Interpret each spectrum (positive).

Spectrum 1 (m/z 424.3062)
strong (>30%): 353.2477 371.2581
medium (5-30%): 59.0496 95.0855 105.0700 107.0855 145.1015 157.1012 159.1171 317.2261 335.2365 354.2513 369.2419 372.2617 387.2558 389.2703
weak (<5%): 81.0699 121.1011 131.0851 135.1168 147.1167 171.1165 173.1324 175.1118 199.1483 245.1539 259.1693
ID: Composition C24H42NO5+; not identified further. Likely class: Steroids and steroid derivatives. Possibly formed in the source. Confidence 1.00. Eluted at 217 s.

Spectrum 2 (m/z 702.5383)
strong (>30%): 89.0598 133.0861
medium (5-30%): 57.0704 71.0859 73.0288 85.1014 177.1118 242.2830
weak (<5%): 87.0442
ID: Peaks explained: 177.1118 C8H17O4+, 133.0861 C6H13O3+, 89.0598 C4H9O2+, 73.0288 C3H5O2+, 71.0859 C5H11+, 57.0704 C4H9+. Ion C35H76NO12+, likely [M+NH4]+ of C35H72O12; structure open. Likely class: Organooxygen compounds. Confidence 0.91. Eluted at 333 s.
Possible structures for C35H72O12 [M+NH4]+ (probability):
- CCCCCCCCCCCCCOCCOCCOCCOCCOCCOCCOCCOCCOCCOCCOCCO, p=30%
- CC(C)CCCCCCCCCCOCCOCCOCCOCCOCCOCCOCCOCCOCCOCCOCCO, p=8%
- none of these, p=62%

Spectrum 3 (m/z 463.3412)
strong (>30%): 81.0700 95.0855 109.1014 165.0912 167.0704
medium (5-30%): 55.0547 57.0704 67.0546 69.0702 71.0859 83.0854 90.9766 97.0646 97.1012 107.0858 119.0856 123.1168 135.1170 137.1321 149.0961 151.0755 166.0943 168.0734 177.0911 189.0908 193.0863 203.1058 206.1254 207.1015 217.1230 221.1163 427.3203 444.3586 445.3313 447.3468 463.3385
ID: Assigned ions: 167.0704 C9H11O3+, 165.0912 C10H13O2+, 81.0700 C6H9+. Composition C28H47O5+; not identified further. Confidence 0.98. Eluted at 331 s.

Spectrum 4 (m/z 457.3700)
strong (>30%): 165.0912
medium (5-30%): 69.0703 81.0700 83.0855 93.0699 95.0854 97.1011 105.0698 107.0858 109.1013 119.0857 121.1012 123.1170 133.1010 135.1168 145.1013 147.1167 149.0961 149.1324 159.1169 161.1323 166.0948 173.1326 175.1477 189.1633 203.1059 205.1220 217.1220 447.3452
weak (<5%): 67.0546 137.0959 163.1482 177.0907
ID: Composition C30H49O3+; not identified further. Likely class: Prenol lipids. Confidence 1.00. Eluted at 335 s.

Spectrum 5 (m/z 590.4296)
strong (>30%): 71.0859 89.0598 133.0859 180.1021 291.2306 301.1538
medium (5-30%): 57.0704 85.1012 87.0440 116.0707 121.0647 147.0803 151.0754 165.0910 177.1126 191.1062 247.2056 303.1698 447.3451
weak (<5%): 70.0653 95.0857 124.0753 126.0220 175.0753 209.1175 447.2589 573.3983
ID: Main product ions: 291.2306 C19H31O2+, 180.1021 C10H14NO2+, 151.0754 C9H11O2+, 121.0647 C8H9O+, 85.1012 C6H13+, 71.0859 C5H11+. Composition C31H60NO9+; not identified further. Likely class: Phenol ethers. Confidence 0.93. Eluted at 324 s.

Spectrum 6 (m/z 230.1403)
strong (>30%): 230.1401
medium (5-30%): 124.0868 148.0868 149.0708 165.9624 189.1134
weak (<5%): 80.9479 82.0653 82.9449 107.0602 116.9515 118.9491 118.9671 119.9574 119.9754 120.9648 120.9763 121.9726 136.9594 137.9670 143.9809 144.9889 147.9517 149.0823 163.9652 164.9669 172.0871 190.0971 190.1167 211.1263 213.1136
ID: Assigned ions: 189.1134 C10H13N4+, 148.0868 C8H10N3+. Composition C12H16N5+; not identified further. Confidence 0.93. Eluted at 464 s.

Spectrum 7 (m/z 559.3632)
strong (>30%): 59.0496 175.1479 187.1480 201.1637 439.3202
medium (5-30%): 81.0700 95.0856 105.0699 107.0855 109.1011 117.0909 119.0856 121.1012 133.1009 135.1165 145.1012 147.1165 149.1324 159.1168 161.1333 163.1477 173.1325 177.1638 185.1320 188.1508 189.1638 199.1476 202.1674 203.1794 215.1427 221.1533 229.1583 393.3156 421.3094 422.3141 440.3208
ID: Fragments: 439.3202 C29H43O3+, 201.1637 C15H21+, 187.1480 C14H19+, 185.1320 C14H17+, 175.1479 C13H19+, 59.0496 C3H7O+. Ion C33H51O7+, likely [M+H]+ of C33H50O7; structure open. Likely class: Prenol lipids. Confidence 0.88. Eluted at 261 s.

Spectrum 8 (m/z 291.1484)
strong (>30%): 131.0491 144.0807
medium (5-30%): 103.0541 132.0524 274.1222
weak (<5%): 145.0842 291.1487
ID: Composition C19H19N2O+; not identified further. Likely class: Indoles and derivatives. Confidence 1.00. Eluted at 268 s.

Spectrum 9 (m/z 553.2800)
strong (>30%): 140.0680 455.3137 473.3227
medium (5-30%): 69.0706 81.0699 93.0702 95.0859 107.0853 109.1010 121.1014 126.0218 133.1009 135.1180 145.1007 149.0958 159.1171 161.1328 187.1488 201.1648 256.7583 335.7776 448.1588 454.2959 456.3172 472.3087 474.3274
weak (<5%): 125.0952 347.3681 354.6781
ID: Peaks explained: 473.3227 C27H46NaO5+, 455.3137 C27H44NaO4+, 109.1010 C8H13+. Ion C27H46NaO8S+, likely [M+Na]+ of C27H46O8S; structure open. Likely class: Steroids and steroid derivatives. Confidence 0.93. Eluted at 225 s.

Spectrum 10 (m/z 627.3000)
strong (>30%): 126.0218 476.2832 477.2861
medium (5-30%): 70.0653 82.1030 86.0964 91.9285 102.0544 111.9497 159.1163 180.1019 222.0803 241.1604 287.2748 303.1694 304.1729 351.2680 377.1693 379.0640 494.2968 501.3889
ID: Fragment formulas: 180.1019 C10H14NO2+, 126.0218 C2H8NO3S+. Ion C27H51N2O10S2+, likely [M+NH4]+ of C27H47NO10S2; structure open. Likely class: Steroids and steroid derivatives. Confidence 0.90. Eluted at 198 s.

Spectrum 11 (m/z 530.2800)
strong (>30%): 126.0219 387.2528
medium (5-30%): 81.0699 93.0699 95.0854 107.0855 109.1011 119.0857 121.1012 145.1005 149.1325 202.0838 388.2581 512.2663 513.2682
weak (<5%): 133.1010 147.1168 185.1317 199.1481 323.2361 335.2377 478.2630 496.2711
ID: Peaks explained: 387.2528 C24H35O4+, 126.0219 C2H8NO3S+. Ion formula probably C26H44NO8S+. Confidence 0.88. Eluted at 201 s.

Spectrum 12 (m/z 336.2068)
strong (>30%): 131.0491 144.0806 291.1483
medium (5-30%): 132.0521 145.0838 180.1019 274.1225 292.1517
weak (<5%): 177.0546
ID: Assigned ions: 144.0806 C10H10N+, 131.0491 C9H7O+. Ion C21H26N3O+, likely [M+H]+ of C21H25N3O; structure open. Confidence 0.92. Eluted at 268 s.

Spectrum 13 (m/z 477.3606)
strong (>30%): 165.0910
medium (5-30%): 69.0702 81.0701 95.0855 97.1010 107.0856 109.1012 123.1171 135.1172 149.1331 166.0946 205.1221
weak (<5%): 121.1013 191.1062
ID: Main product ions: 205.1221 C13H17O2+, 165.0910 C10H13O2+, 81.0701 C6H9+. Composition C29H49O5+; not identified further. Confidence 1.00. Eluted at 295 s.

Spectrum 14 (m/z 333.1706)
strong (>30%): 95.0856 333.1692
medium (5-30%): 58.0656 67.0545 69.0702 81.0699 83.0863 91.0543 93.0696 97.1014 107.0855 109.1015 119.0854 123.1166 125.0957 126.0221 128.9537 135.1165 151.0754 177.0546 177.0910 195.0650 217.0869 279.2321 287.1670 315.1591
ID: Fragments: 195.0650 C10H11O4+, 95.0856 C7H11+. Composition C19H25O5+; not identified further. Confidence 0.99. Eluted at 293 s.

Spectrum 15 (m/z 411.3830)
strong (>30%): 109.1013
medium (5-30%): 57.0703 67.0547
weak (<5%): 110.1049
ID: Main product ions: 109.1013 C8H13+, 67.0547 C5H7+, 57.0703 C4H9+. Ion C26H51O3+, likely [M+H]+ of C26H50O3; structure open. Likely class: Fatty Acyls. Confidence 0.93. Eluted at 363 s.

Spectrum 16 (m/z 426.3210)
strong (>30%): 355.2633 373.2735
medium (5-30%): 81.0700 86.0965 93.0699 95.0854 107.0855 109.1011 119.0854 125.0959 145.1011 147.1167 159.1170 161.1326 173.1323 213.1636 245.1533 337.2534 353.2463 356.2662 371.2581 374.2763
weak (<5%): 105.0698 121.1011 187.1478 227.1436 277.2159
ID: Peaks explained: 373.2735 C24H37O3+, 355.2633 C24H35O2+, 159.1170 C12H15+. Composition C24H44NO5+; not identified further. Likely class: Steroids and steroid derivatives. Confidence 1.00. Eluted at 223 s.

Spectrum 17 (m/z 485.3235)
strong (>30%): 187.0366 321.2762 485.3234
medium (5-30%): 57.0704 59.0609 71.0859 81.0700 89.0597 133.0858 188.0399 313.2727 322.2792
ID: Composition C28H46NaO5+; not identified further. Another ion of the same compound would help confirm this. Confidence 0.96. Eluted at 330 s.

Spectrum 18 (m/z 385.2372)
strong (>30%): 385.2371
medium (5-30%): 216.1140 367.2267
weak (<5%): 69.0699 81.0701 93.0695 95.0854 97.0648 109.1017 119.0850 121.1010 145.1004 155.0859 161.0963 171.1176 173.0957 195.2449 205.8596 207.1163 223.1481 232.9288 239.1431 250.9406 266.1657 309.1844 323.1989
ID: Main product ions: 367.2267 C24H31O3+, 323.1989 C22H27O2+, 223.1481 C17H19+, 173.0957 C12H13O+, 155.0859 C12H11+, 97.0648 C6H9O+. Composition C24H33O4+; not identified further. Confidence 0.99. Eluted at 251 s.

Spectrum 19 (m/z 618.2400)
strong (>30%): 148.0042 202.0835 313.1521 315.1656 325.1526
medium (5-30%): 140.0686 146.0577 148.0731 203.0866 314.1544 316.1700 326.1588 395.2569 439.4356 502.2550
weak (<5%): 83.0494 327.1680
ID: Main product ions: 315.1656 C12H27O9+, 202.0835 C10H13NNaO2+, 148.0042 C2H7NNaO3S+. Ion C26H45NNaO10S2+, likely [M+Na]+ of C26H45NO10S2; structure open. Likely class: Steroids and steroid derivatives. Confidence 0.96. Eluted at 266 s.

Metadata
Source: Mus musculus
Mass spectrometer: Q Exactive
Preparation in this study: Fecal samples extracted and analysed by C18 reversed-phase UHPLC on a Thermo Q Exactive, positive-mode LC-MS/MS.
Method: C18 RP UHPLC, Q Exactive, positive mode
Treatment: sleep disruption
Medium: high-fat diet
Time: before sleep disruption
Strain: C57BL/6N
Material: feces
Latitude and longitude as deposited: 42.06 N, 87.67 W
Title: ONR MouseStudy
